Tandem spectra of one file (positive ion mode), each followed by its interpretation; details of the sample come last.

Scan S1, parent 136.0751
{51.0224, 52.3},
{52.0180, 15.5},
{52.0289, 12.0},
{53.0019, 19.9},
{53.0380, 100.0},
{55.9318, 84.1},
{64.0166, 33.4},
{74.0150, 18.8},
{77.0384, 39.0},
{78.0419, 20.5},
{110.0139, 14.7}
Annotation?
Ion formula C8H10NO+; adduct and structure open. Estimated probability 1.00. Observed at 82 s.
Peaks:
  51.0224 C4H3+ loss of C4H7NO
  52.0180 C3H2N+ loss of C5H8O
  53.0019 C3HO+ loss of C5H9N
  53.0380 C4H5+ loss of C4H5NO
  64.0166 C4H2N+ loss of C4H8O
  77.0384 C6H5+ loss of C2H5NO

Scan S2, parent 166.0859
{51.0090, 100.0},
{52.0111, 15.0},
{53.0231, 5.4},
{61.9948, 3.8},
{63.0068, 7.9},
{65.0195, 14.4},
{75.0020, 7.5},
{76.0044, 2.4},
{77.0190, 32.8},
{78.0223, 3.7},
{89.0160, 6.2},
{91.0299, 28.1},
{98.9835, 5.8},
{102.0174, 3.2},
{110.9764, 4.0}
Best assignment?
C9H12NO2+; most likely C9H11NO2 as [M+H]+. No structure assigned. Estimated probability 0.90. Observed at 90 s.
Structure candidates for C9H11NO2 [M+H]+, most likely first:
  0.17 4-(Dimethylamino)benzoic acid, CN(C)c1ccc(C(=O)O)cc1
  0.11 Phenylalanine, NC(Cc1ccccc1)C(=O)O
  0.03 Methyl 2-(methylamino)benzoate, CNc1ccccc1C(=O)OC
  0.69 none of these

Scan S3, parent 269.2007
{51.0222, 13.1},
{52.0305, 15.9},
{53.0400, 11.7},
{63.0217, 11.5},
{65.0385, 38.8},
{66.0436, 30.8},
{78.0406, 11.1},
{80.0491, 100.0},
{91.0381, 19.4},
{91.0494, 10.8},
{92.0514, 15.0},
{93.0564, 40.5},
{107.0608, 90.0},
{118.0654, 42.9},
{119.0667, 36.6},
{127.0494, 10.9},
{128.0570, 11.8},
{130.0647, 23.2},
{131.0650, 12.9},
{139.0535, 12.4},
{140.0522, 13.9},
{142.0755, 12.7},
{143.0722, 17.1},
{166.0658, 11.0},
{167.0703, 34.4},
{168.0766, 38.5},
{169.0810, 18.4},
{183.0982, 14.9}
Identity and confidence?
C18H25N2+; most likely C18H24N2 as [M+H]+. No structure assigned. Estimated probability 0.95. Observed at 110 s.
Structure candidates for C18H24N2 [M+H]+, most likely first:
  0.25 6PPD, CC(C)CC(C)Nc1ccc(Nc2ccccc2)cc1
  0.12 4-N-hexan-2-yl-1-N-phenylbenzene-1,4-diamine, CCCCC(C)Nc1ccc(Nc2ccccc2)cc1
  0.63 none of these
Peaks:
  51.0222 C4H3+
  53.0400 C4H5+
  63.0217 C5H3+
  65.0385 C5H5+
  80.0491 C5H6N+
  107.0608 C6H7N2+
  118.0654 C8H8N+
  130.0647 C9H8N+
  139.0535 C11H7+

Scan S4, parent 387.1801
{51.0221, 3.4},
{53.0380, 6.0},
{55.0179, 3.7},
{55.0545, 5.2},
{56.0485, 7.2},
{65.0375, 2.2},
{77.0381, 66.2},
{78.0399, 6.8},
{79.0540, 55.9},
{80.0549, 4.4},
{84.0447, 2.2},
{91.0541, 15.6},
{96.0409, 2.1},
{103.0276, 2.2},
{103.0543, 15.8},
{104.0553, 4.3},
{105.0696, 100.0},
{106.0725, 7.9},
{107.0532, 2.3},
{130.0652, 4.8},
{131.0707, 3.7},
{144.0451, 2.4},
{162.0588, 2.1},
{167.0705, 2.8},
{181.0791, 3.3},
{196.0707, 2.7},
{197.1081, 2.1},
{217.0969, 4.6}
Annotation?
Formula C22H26O6 ([M+H]+), rings plus double bonds: 10. No structure assigned. Observed at 112 s.
Peaks:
  53.0380 C4H5+
  55.0545 C4H7+
  77.0381 C6H5+
  79.0540 C6H7+
  91.0541 C7H7+
  103.0543 C8H7+
  105.0696 C8H9+

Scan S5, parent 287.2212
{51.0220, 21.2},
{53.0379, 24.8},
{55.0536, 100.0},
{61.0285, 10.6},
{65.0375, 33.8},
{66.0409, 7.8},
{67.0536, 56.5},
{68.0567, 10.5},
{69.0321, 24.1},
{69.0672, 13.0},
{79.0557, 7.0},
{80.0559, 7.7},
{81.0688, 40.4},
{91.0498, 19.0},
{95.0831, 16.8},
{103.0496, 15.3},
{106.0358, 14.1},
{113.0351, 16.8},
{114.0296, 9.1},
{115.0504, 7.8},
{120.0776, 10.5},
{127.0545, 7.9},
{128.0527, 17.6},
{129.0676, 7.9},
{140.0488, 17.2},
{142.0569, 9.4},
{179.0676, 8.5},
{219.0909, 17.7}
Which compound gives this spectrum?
Ion formula C16H31O4+; adduct and structure open. Estimated probability 0.95. Observed at 114 s.
Peaks:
  51.0220 C4H3+
  53.0379 C4H5+
  55.0536 C4H7+
  61.0285 C2H5O2+
  65.0375 C5H5+
  67.0536 C5H7+
  69.0321 C4H5O+
  81.0688 C6H9+

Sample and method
Sample origin: Antarctic bacteria
Instrument: Agilent QTOF
Run details: medium: M2
Title: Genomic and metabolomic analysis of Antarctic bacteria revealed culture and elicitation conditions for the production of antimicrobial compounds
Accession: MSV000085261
